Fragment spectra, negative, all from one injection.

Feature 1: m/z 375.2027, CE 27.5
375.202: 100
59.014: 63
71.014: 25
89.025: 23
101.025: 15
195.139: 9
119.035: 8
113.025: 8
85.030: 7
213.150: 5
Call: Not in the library, but it fragments like 2-(6-hydroxy-2,6-dimethylocta-2,7-dienoxy)-6-(hydroxymethyl)oxane-3,4,5-triol (C=CC(C)(O)CCC=C(C)COC1OC(CO)C(O)C(O)C1O) offset by +44.0262 = +C2H4O. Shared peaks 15, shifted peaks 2. That gives C18H32O8 ([M-H]-).
Peak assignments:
- 375.202 = precursor
- 213.150 = C12H21O3- loss of C6H10O5
- 195.139 = C12H19O2- loss of C6H12O6
- 119.035 = C4H7O4-
- 113.025 = C5H5O3-
- 101.025 = C4H5O3-
- 89.025 = C3H5O3-
- 85.030 = C4H5O2-
- 71.014 = C3H3O2-
- 59.014 = C2H3O2-

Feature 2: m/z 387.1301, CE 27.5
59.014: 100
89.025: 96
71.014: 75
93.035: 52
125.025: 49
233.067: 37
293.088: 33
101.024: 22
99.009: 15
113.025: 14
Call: Level 2: Phenyl 6-O-[(2R,3R,4R)-3,4-dihydroxy-4-(hydroxymethyl)tetrahydro-2-furanyl]-beta-D-glucopyranoside | C17H24O10 | [M-H]- | OCC1(O)COC(OCC2OC(Oc3ccccc3)C(O)C(O)C2O)C1O Isomers are not excluded. Compound class: Organic oxygen compounds > Organooxygen compounds.
Peak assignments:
- 293.088 = C11H17O9- loss of C6H6O
- 233.067 = C9H13O7- loss of C8H10O3
- 125.025 = C6H5O3-
- 113.025 = C5H5O3-
- 101.024 = C4H5O3-
- 99.009 = C4H3O3-
- 93.035 = C6H5O-
- 89.025 = C3H5O3-
- 71.014 = C3H3O2-
- 59.014 = C2H3O2-

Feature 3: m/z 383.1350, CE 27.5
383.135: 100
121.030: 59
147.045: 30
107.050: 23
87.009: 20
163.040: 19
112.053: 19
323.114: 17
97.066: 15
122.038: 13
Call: The ion is C18H23O9-.
Peak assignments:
- 383.135 = precursor
- 323.114 = C16H19O7- loss of C2H4O2
- 163.040 = C9H7O3-
- 147.045 = C9H7O2-
- 122.038 = C7H6O2-•
- 121.030 = C7H5O2-
- 107.050 = C7H7O-
- 97.066 = C6H9O-
- 87.009 = C3H3O3-

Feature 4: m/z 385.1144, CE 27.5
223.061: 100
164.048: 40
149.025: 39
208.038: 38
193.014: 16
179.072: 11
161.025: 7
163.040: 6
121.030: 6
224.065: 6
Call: Ion C17H21O10-, likely [M-H]- of C17H22O10; structure open.
Structure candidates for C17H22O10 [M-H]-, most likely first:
- Sinapic acid O-glucoside, COc1cc(C=CC(=O)O)cc(OC)c1OC1OC(CO)C(O)C(O)C1O, p=0.49
- Sinapoylhexoside, COc1cc(C=CC(=O)OC2OC(CO)C(O)C(O)C2O)cc(OC)c1O, p=0.16
- something else, p=0.35
Peak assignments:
- 223.061 = C11H11O5- loss of C6H10O5
- 208.038 = C10H8O5-•
- 193.014 = C9H5O5- loss of C8H16O5
- 179.072 = C10H11O3-
- 164.048 = C9H8O3-•
- 163.040 = C9H7O3-
- 161.025 = C9H5O3-
- 149.025 = C8H5O3-
- 121.030 = C7H5O2-

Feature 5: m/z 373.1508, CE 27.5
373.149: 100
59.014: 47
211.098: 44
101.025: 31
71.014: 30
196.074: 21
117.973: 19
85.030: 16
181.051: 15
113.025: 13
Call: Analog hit: 2-[4-(3-hydroxybutyl)phenoxy]-6-(hydroxymethyl)oxane-3,4,5-triol | CC(O)CCc1ccc(OC2OC(CO)C(O)C(O)C2O)cc1 | [M-H]- | delta +46.0055 | +CH2O2. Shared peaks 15, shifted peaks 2. So [M-H]- of C17H26O9. The scaffold is a hypothesis.
Peak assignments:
- 373.149 = precursor
- 211.098 = C11H15O4- loss of C6H10O5
- 113.025 = C5H5O3-
- 101.025 = C4H5O3-
- 85.030 = C4H5O2-
- 71.014 = C3H3O2-
- 59.014 = C2H3O2-

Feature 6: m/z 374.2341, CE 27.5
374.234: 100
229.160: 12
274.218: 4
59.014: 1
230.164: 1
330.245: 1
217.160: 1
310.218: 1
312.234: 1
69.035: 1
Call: Best ion formula, uncertain: C22H32NO4-.
Structure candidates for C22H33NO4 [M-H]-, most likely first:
- CC(C)C(CCCCCc1ccccc1)C(=O)N1CCCC1C(O)C(=O)O, p=0.20
- something else, p=0.80
Peak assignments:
- 374.234 = precursor
- 330.245 = C21H32NO2- loss of CO2
- 312.234 = C21H30NO- loss of CH2O3
- 310.218 = C21H28NO- loss of CH2O2 + H2O
- 274.218 = C18H28NO- loss of C4H4O3
- 229.160 = C16H21O- loss of C6H11NO3
- 217.160 = C15H21O- loss of C7H11NO3
- 69.035 = C4H5O-
- 59.014 = C2H3O2-

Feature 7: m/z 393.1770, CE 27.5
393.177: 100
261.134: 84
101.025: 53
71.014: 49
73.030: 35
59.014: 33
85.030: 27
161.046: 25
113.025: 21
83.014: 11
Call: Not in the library, but it fragments like 1-Octen-3-yl primeveroside (C=CC(CCCCC)OC1OC(COC2OCC(O)C(O)C2O)C(O)C(O)C1O) offset by -28.0313 = -C2H4. 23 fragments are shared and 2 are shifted. Ion C17H29O10-, neutral C17H30O10.
Peak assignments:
- 393.177 = precursor
- 261.134 = C12H21O6- loss of C5H8O4
- 161.046 = C6H9O5-
- 113.025 = C5H5O3-
- 101.025 = C4H5O3-
- 85.030 = C4H5O2-
- 83.014 = C4H3O2-
- 73.030 = C3H5O2-
- 71.014 = C3H3O2-
- 59.014 = C2H3O2-

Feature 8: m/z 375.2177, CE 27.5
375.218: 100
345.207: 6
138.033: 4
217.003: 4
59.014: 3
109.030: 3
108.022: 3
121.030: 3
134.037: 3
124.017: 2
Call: The ion is C22H31O5-.
Peak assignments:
- 375.218 = precursor
- 345.207 = C21H29O4- loss of CH2O
- 138.033 = C7H6O3-•
- 134.037 = C8H6O2-•
- 124.017 = C6H4O3-•
- 121.030 = C7H5O2-
- 109.030 = C6H5O2-
- 108.022 = C6H4O2-•
- 59.014 = C2H3O2-

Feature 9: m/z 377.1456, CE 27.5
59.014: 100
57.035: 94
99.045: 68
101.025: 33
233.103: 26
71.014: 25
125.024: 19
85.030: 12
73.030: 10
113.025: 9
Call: Ion C16H25O10-, likely [M-H]- of C16H26O10; structure open.
Peak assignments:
- 233.103 = C10H17O6- loss of C6H8O4
- 125.024 = C6H5O3-
- 113.025 = C5H5O3-
- 101.025 = C4H5O3-
- 99.045 = C5H7O2-
- 85.030 = C4H5O2-
- 73.030 = C3H5O2-
- 71.014 = C3H3O2-
- 59.014 = C2H3O2-
- 57.035 = C3H5O-

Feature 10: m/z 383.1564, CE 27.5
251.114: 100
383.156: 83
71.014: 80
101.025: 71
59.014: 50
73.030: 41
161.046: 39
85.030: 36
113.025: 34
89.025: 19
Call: Level 3: related to the [M-H]- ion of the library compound, CCCOC1OC(CO)C(O)C(O)C1OC1OCC(O)C(O)C1O, with +CH2O (+30.0106 Da). (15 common, 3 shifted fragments) Formula C15H28O11, [M-H]-. Treat the relationship as a lead only.
Peak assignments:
- 383.156 = precursor
- 251.114 = C10H19O7- loss of C5H8O4
- 161.046 = C6H9O5-
- 113.025 = C5H5O3-
- 101.025 = C4H5O3-
- 89.025 = C3H5O3-
- 85.030 = C4H5O2-
- 73.030 = C3H5O2-
- 71.014 = C3H3O2-
- 59.014 = C2H3O2-

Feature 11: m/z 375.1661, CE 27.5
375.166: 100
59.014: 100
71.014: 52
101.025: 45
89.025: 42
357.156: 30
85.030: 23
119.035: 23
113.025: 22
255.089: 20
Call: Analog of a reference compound (CC1=C(COC2OC(CO)C(O)C(O)C2O)C(C(CO)C(=O)O)CC1); mass difference +14.0157, +CH2. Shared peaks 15, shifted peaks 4. Likely C17H28O9, observed as [M-H]-. Suggests one more CH2 (methylated form or homolog). The formula is firmer than the structure.
Peak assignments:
- 375.166 = precursor
- 357.156 = C17H25O8- loss of H2O
- 119.035 = C4H7O4-
- 113.025 = C5H5O3-
- 101.025 = C4H5O3-
- 89.025 = C3H5O3-
- 85.030 = C4H5O2-
- 71.014 = C3H3O2-
- 59.014 = C2H3O2-

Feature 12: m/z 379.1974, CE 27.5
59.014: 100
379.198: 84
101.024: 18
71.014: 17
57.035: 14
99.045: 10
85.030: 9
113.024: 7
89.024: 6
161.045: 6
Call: The ion is C17H31O9-.
Peak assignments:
- 379.198 = precursor
- 161.045 = C6H9O5-
- 113.024 = C5H5O3-
- 101.024 = C4H5O3-
- 99.045 = C5H7O2-
- 89.024 = C3H5O3-
- 85.030 = C4H5O2-
- 71.014 = C3H3O2-
- 59.014 = C2H3O2-
- 57.035 = C3H5O-

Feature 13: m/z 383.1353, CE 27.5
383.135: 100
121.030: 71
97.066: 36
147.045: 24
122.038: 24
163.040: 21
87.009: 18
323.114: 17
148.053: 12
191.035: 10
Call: The ion is C18H23O9-.
Peak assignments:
- 383.135 = precursor
- 323.114 = C16H19O7- loss of C2H4O2
- 191.035 = C10H7O4- loss of C8H16O5
- 163.040 = C9H7O3-
- 148.053 = C9H8O2-•
- 147.045 = C9H7O2-
- 122.038 = C7H6O2-•
- 121.030 = C7H5O2-
- 97.066 = C6H9O-
- 87.009 = C3H3O3-

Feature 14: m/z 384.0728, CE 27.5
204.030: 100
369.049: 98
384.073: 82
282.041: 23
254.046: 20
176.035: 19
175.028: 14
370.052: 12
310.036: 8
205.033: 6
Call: Ion C19H14NO8-, likely [M-H]- of C19H15NO8; structure open.
Peak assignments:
- 384.073 = precursor
- 369.049 = C18H11NO8-•
- 282.041 = C15H8NO5- loss of C4H6O3
- 254.046 = C14H8NO4- loss of C5H6O4
- 204.030 = C10H6NO4- loss of C9H8O4
- 176.035 = C9H6NO3-
- 175.028 = C9H5NO3-•

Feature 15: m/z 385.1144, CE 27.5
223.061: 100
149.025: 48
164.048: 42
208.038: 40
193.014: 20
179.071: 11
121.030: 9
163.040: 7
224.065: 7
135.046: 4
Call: Ion C17H21O10-, likely [M-H]- of C17H22O10; structure open.
Structure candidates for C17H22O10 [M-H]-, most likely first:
- Sinapic acid O-glucoside, COc1cc(C=CC(=O)O)cc(OC)c1OC1OC(CO)C(O)C(O)C1O, p=0.49
- Sinapoylhexoside, COc1cc(C=CC(=O)OC2OC(CO)C(O)C(O)C2O)cc(OC)c1O, p=0.16
- something else, p=0.35
Peak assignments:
- 223.061 = C11H11O5- loss of C6H10O5
- 208.038 = C10H8O5-•
- 193.014 = C9H5O5- loss of C8H16O5
- 179.071 = C10H11O3-
- 164.048 = C9H8O3-•
- 163.040 = C9H7O3-
- 149.025 = C8H5O3-
- 135.046 = C8H7O2-
- 121.030 = C7H5O2-

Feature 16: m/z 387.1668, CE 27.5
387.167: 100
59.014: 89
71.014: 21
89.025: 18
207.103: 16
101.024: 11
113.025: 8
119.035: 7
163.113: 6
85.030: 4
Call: Ion C18H27O9-, likely [M-H]- of C18H28O9; structure open. Class: Fatty Acyls.
Structure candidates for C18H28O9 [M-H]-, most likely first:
- 12:4+3O fatty acyl hexoside, O=C(O)CC1CCC(=O)C1CC=CCCOC1OC(CO)C(O)C(O)C1O, p=0.30
- CC=CC(CC1C(=O)CCC1CC(=O)O)OC1OC(CO)C(O)C(O)C1O, p=0.07
- beta-Glucopyranosyl-11-hydroxyjasmonic acid, CC(C=CCC1C(=O)CCC1CC(=O)O)OC1OC(CO)C(O)C(O)C1O, p=0.05
- O=C(O)CC1CCC(=O)C1CC=CCCOC1C(CO)OC(O)C(O)C1O, p=0.04
- CCC=CCC1C(=O)CC(OC2OC(CO)C(O)C(O)C2O)C1CC(=O)O, p=0.04
- something else, p=0.50
Peak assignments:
- 387.167 = precursor
- 207.103 = C12H15O3- loss of C6H12O6
- 163.113 = C11H15O-
- 119.035 = C4H7O4-
- 113.025 = C5H5O3-
- 101.024 = C4H5O3-
- 89.025 = C3H5O3-
- 85.030 = C4H5O2-
- 71.014 = C3H3O2-
- 59.014 = C2H3O2-

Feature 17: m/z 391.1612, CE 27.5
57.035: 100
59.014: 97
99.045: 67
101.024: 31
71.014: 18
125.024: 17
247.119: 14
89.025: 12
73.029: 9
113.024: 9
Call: The ion is C17H27O10-. Class: Saccharolipids.
Peak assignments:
- 247.119 = C11H19O6- loss of C6H8O4
- 125.024 = C6H5O3-
- 113.024 = C5H5O3-
- 101.024 = C4H5O3-
- 99.045 = C5H7O2-
- 89.025 = C3H5O3-
- 73.029 = C3H5O2-
- 71.014 = C3H3O2-
- 59.014 = C2H3O2-
- 57.035 = C3H5O-

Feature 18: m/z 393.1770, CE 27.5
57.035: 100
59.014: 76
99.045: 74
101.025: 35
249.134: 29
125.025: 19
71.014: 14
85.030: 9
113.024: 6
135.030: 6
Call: Ion C17H29O10-, likely [M-H]- of C17H30O10; structure open. Class: Saccharolipids.
Structure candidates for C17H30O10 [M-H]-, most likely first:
- CCCC(C)OC1OC(COC(=O)CC(C)(O)CC(=O)O)C(O)C(O)C1O, p=0.34
- CC(C)CCOC1OC(COC(=O)CC(C)(O)CC(=O)O)C(O)C(O)C1O (in silico), p=0.03
- something else, p=0.63
Peak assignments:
- 249.134 = C11H21O6- loss of C6H8O4
- 135.030 = C4H7O5-
- 125.025 = C6H5O3-
- 113.024 = C5H5O3-
- 101.025 = C4H5O3-
- 99.045 = C5H7O2-
- 85.030 = C4H5O2-
- 71.014 = C3H3O2-
- 59.014 = C2H3O2-
- 57.035 = C3H5O-

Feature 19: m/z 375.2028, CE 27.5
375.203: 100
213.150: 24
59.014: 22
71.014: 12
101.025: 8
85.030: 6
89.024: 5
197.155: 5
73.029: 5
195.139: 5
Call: Ion C18H31O8-, likely [M-H]- of C18H32O8; structure open.
Peak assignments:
- 375.203 = precursor
- 213.150 = C12H21O3- loss of C6H10O5
- 197.155 = C12H21O2- loss of C6H10O6
- 195.139 = C12H19O2- loss of C6H12O6
- 101.025 = C4H5O3-
- 89.024 = C3H5O3-
- 85.030 = C4H5O2-
- 73.029 = C3H5O2-
- 71.014 = C3H3O2-
- 59.014 = C2H3O2-

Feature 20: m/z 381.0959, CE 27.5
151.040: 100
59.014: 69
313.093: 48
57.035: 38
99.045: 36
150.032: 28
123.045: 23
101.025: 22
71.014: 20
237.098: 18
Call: Ion C15H22ClO9-, likely [M+Cl]- of C15H22O9; structure open.
Structure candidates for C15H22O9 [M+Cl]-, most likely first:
- COC(COC1OC(CO)C(O)C(O)C1O)c1ccc(O)c(O)c1 (in silico), p=0.11
- something else, p=0.89
Peak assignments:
- 313.093 = C14H17O8- loss of CH5ClO
- 237.098 = C9H17O7- loss of C6H5ClO2
- 151.040 = C8H7O3-
- 150.032 = C8H6O3-•
- 123.045 = C7H7O2-
- 101.025 = C4H5O3-
- 99.045 = C5H7O2-
- 71.014 = C3H3O2-
- 59.014 = C2H3O2-
- 57.035 = C3H5O-

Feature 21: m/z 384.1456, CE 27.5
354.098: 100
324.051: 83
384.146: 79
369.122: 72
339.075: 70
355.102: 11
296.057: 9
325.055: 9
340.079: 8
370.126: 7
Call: Ion C21H22NO6-, likely [M-H]- of C21H23NO6; structure open.
Peak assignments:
- 384.146 = precursor
- 369.122 = C20H19NO6-•
- 354.098 = C19H16NO6- loss of C2H6
- 296.057 = C16H10NO5- loss of C5H12O

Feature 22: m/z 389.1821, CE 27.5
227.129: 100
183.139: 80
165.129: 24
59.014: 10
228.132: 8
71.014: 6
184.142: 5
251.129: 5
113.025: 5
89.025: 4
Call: Ion C18H29O9-, likely [M-H]- of C18H30O9; structure open.
Peak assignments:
- 251.129 = C14H19O4- loss of C4H10O5
- 227.129 = C12H19O4- loss of C6H10O5
- 183.139 = C11H19O2-
- 165.129 = C11H17O-
- 113.025 = C5H5O3-
- 89.025 = C3H5O3-
- 71.014 = C3H3O2-
- 59.014 = C2H3O2-

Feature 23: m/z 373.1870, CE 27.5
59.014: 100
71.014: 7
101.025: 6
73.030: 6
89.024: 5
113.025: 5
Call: Ion C18H29O8-, likely [M-H]- of C18H30O8; structure open.
Peak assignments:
- 113.025 = C5H5O3-
- 101.025 = C4H5O3-
- 89.024 = C3H5O3-
- 73.030 = C3H5O2-
- 71.014 = C3H3O2-
- 59.014 = C2H3O2-

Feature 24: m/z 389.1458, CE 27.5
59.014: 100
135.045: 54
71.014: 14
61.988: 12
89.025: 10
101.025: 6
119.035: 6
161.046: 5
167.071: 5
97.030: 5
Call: The ion is C17H25O10-.
Peak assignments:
- 167.071 = C9H11O3-
- 161.046 = C6H9O5-
- 135.045 = C8H7O2-
- 119.035 = C4H7O4-
- 101.025 = C4H5O3-
- 97.030 = C5H5O2-
- 89.025 = C3H5O3-
- 71.014 = C3H3O2-
- 59.014 = C2H3O2-

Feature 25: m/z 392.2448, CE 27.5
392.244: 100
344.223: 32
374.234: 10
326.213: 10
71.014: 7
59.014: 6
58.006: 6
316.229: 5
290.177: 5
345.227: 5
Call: The ion is C22H34NO5-.
Peak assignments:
- 392.244 = precursor
- 374.234 = C22H32NO4- loss of H2O
- 344.223 = C21H30NO3- loss of CH4O2
- 326.213 = C21H28NO2- loss of CH6O3
- 316.229 = C20H30NO2- loss of C2H4O3
- 290.177 = C17H24NO3- loss of C5H10O2
- 71.014 = C3H3O2-
- 59.014 = C2H3O2-

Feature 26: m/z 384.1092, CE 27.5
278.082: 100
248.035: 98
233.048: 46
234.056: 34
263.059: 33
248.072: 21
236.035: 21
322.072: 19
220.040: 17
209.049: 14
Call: The ion is C20H18NO7-.
Peak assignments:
- 322.072 = C18H12NO5- loss of C2H6O2
- 278.082 = C17H12NO3- loss of C3H6O4
- 263.059 = C16H9NO3-•
- 248.072 = C16H10NO2- loss of C4H8O5
- 234.056 = C15H8NO2- loss of C5H10O5
- 209.049 = C13H7NO2-•

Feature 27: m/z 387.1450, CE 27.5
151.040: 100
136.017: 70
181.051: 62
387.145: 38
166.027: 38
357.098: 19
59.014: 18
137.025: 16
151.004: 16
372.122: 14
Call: [M-H]- of C21H24O7: Medioresil, COc1cc(C2OCC3C(c4cc(OC)c(O)c(OC)c4)OCC23)ccc1O, or an isomer much like it. Class: Furanoid lignans.
Structure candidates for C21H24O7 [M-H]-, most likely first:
- Medioresil, COc1cc(C2OCC3C(c4cc(OC)c(O)c(OC)c4)OCC23)ccc1O, p=0.29
- something else, p=0.71
Peak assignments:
- 387.145 = precursor
- 372.122 = C20H20O7-•
- 357.098 = C19H17O7- loss of C2H6
- 181.051 = C9H9O4-
- 166.027 = C8H6O4-•
- 151.040 = C8H7O3-
- 137.025 = C7H5O3-
- 136.017 = C7H4O3-•
- 59.014 = C2H3O2-

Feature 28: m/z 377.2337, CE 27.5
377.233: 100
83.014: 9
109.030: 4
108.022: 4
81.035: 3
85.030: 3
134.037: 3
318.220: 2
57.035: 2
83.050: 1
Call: The ion is C22H33O5-.
Peak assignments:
- 377.233 = precursor
- 318.220 = C20H30O3-•
- 134.037 = C8H6O2-•
- 109.030 = C6H5O2-
- 108.022 = C6H4O2-•
- 85.030 = C4H5O2-
- 83.050 = C5H7O-
- 83.014 = C4H3O2-
- 81.035 = C5H5O-
- 57.035 = C3H5O-

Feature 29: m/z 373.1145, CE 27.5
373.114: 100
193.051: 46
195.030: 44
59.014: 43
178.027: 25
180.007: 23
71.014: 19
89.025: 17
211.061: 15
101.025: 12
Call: Ion C16H21O10-, likely [M-H]- of C16H22O10; structure open.
Structure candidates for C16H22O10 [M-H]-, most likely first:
- COc1cc(C(=O)COC2OC(CO)C(O)C(O)C2O)cc(OC)c1O (in silico), p=0.15
- something else, p=0.85
Peak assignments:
- 373.114 = precursor
- 211.061 = C10H11O5- loss of C6H10O5
- 195.030 = C9H7O5- loss of C7H14O5
- 193.051 = C10H9O4- loss of C6H12O6
- 178.027 = C9H6O4-•
- 101.025 = C4H5O3-
- 89.025 = C3H5O3-
- 71.014 = C3H3O2-
- 59.014 = C2H3O2-

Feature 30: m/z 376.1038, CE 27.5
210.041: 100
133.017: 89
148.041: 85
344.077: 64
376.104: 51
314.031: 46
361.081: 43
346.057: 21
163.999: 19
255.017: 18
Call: Best ion formula, uncertain: C18H18NO8-.
Peak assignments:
- 376.104 = precursor
- 361.081 = C17H15NO8-•
- 346.057 = C16H12NO8- loss of C2H6
- 344.077 = C17H14NO7- loss of CH4O
- 314.031 = C15H8NO7- loss of C3H10O
- 210.041 = C9H8NO5- loss of C9H10O3
- 148.041 = C8H6NO2-

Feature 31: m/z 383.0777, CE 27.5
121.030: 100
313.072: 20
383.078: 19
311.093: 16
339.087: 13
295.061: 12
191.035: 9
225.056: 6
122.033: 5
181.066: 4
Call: Ion C20H15O8-, likely [M-H]- of C20H16O8; structure open.
Structure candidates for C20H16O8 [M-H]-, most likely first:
- O=C1OCCOC(=O)c2ccc(cc2)C(=O)OCCOC(=O)c2ccc1cc2, p=0.34
- O=C1OCCOC(=O)c2ccccc2C(=O)OCCOC(=O)c2ccccc21, p=0.15
- O=C1OCCOC(=O)c2cccc(c2)C(=O)OCCOC(=O)c2cccc1c2, p=0.09
- something else, p=0.42
Peak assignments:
- 383.078 = precursor
- 339.087 = C19H15O6- loss of CO2
- 313.072 = C17H13O6- loss of C3H2O2
- 311.093 = C18H15O5- loss of C2O3
- 295.061 = C17H11O5- loss of C3H4O3
- 225.056 = C14H9O3- loss of C6H6O5
- 191.035 = C10H7O4- loss of C10H8O4
- 121.030 = C7H5O2-

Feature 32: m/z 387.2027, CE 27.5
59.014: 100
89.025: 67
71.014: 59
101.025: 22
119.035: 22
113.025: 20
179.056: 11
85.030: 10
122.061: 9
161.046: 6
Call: Ion C19H31O8-, likely [M-H]- of C19H32O8; structure open.
Peak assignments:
- 179.056 = C6H11O6-
- 161.046 = C6H9O5-
- 119.035 = C4H7O4-
- 113.025 = C5H5O3-
- 101.025 = C4H5O3-
- 89.025 = C3H5O3-
- 85.030 = C4H5O2-
- 71.014 = C3H3O2-
- 59.014 = C2H3O2-

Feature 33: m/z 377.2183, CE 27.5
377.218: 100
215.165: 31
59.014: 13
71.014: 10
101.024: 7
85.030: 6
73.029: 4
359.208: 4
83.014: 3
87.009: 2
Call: Ion C18H33O8-, likely [M-H]- of C18H34O8; structure open.
Peak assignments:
- 377.218 = precursor
- 359.208 = C18H31O7- loss of H2O
- 215.165 = C12H23O3- loss of C6H10O5
- 101.024 = C4H5O3-
- 87.009 = C3H3O3-
- 85.030 = C4H5O2-
- 83.014 = C4H3O2-
- 73.029 = C3H5O2-
- 71.014 = C3H3O2-
- 59.014 = C2H3O2-

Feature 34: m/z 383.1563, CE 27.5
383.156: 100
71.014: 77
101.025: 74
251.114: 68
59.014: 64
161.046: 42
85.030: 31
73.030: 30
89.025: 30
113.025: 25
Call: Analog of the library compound (CCCOC1OC(CO)C(O)C(O)C1OC1OCC(O)C(O)C1O); mass difference +30.0106, +CH2O. (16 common, 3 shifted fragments) Likely C15H28O11, observed as [M-H]-. Treat the relationship as a lead only.
Peak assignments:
- 383.156 = precursor
- 251.114 = C10H19O7- loss of C5H8O4
- 161.046 = C6H9O5-
- 113.025 = C5H5O3-
- 101.025 = C4H5O3-
- 89.025 = C3H5O3-
- 85.030 = C4H5O2-
- 73.030 = C3H5O2-
- 71.014 = C3H3O2-
- 59.014 = C2H3O2-

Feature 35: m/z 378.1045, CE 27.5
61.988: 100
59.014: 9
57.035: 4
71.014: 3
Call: Precursor ion composition C14H20NO11-; no structure assigned.
Peak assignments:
- 59.014 = C2H3O2-

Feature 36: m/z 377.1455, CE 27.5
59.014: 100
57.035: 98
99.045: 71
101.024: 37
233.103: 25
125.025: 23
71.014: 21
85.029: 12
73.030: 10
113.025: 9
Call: Ion C16H25O10-, likely [M-H]- of C16H26O10; structure open.
Peak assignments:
- 233.103 = C10H17O6- loss of C6H8O4
- 125.025 = C6H5O3-
- 113.025 = C5H5O3-
- 101.024 = C4H5O3-
- 99.045 = C5H7O2-
- 85.029 = C4H5O2-
- 73.030 = C3H5O2-
- 71.014 = C3H3O2-
- 59.014 = C2H3O2-
- 57.035 = C3H5O-

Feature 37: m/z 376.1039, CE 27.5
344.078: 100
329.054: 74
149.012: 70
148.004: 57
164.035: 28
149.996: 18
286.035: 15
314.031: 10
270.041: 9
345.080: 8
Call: Best ion formula, uncertain: C18H18NO8-.
Peak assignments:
- 344.078 = C17H14NO7- loss of CH4O
- 329.054 = C16H11NO7-•
- 314.031 = C15H8NO7- loss of C3H10O
- 286.035 = C14H8NO6- loss of C4H10O2
- 270.041 = C14H8NO5- loss of C4H10O3
- 164.035 = C8H6NO3-

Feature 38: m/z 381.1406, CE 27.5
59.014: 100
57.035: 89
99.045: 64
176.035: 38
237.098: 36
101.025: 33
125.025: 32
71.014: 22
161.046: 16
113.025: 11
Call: Ion C15H25O11-, likely [M-H]- of C15H26O11; structure open. Class: Saccharolipids.
Peak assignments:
- 237.098 = C9H17O7- loss of C6H8O4
- 161.046 = C6H9O5-
- 125.025 = C6H5O3-
- 113.025 = C5H5O3-
- 101.025 = C4H5O3-
- 99.045 = C5H7O2-
- 71.014 = C3H3O2-
- 59.014 = C2H3O2-
- 57.035 = C3H5O-

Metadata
Source given for the study: Aconitum carmichaelii
Acquired on: Q Exactive
Study: Reference metabolome of Aconitum carmichaelii, several tissues, redundant spectra removed
